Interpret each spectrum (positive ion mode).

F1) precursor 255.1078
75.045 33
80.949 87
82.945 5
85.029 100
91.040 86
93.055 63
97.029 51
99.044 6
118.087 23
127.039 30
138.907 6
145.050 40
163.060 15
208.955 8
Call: Likely formula C9H18O8 ([M+H]+, ion C9H19O8+). RT = 40 s.
Peaks: 75.045 C3H7O2+ | 85.029 C4H5O2+ | 91.040 C3H7O3+ | 93.055 C3H9O3+ | 97.029 C5H5O2+ | 99.044 C5H7O2+ | 127.039 C6H7O3+ | 145.050 C6H9O4+ | 163.060 C6H11O5+
Chance of each structure for C9H18O8 [M+H]+: OCC(O)COC1OC(CO)C(O)C(O)C1O, p=47% | 2-(alpha-galactosyl)glycerol, OCC(CO)OC1OC(CO)C(O)C(O)C1O, p=29% | OCC(CO)OC1(O)COC(CO)C(O)C1O, p=4% | none of these, p=20%

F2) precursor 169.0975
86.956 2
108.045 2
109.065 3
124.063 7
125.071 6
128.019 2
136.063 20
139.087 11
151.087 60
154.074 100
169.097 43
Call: Likely formula C8H12N2O2 ([M+H]+, ion C8H13N2O2+). RT = 152 s.
Peaks: 125.071 C6H9N2O+ | 136.063 C7H8N2O+• | 139.087 C7H11N2O+ | 151.087 C8H11N2O+ | 154.074 C7H10N2O2+• | 169.097 C8H13N2O2+ (precursor)

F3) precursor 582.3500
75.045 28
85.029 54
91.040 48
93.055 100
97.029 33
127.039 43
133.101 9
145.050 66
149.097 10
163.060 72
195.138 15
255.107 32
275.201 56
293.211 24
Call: Likely formula C27H48O12 ([M+NH4]+, ion C27H52NO12+). RT = 230 s.
Peaks: 75.045 C3H7O2+ | 85.029 C4H5O2+ | 91.040 C3H7O3+ | 93.055 C3H9O3+ | 97.029 C5H5O2+ | 127.039 C6H7O3+ | 133.101 C10H13+ | 145.050 C6H9O4+ | 149.097 C10H13O+ | 163.060 C6H11O5+ | 195.138 C12H19O2+ | 275.201 C18H27O2+

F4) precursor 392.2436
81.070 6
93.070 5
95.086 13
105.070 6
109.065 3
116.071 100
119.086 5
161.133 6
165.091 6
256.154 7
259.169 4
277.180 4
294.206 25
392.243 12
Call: Ion formula C22H34NO5+; adduct and structure open. RT = 282 s.
Peaks: 81.070 C6H9+ | 93.070 C7H9+ | 95.086 C7H11+ | 105.070 C8H9+ | 116.071 C5H10NO2+ | 119.086 C9H11+ | 161.133 C12H17+ | 165.091 C10H13O2+ | 392.243 C22H34NO5+ (precursor)

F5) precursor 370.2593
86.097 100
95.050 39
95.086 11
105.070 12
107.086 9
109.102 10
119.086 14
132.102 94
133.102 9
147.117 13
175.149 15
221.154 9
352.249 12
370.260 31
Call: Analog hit: FA 14:3 amide of leucine | [M+H]+ | delta +34.0055 | +H2O2. So [M+H]+ of C20H35NO5. Treat the relationship as a lead only. RT = 284 s.
Peaks: 86.097 C5H12N+ | 95.050 C6H7O+ | 95.086 C7H11+ | 105.070 C8H9+ | 107.086 C8H11+ | 109.102 C8H13+ | 119.086 C9H11+ | 132.102 C6H14NO2+ | 133.102 C10H13+ | 147.117 C11H15+ | 221.154 C14H21O2+ | 370.260 C20H36NO5+ (precursor)

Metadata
Sample origin: Stachytarpheta cayennensis
Acquired on: Q Exactive
Preparation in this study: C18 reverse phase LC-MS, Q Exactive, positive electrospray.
Sample metadata: method: C18 reverse phase, positive mode, Q Exactive; extract: methanol-water (4:1); material: plant; latitude and longitude as deposited: 21.64 N, 158.07 W
Title: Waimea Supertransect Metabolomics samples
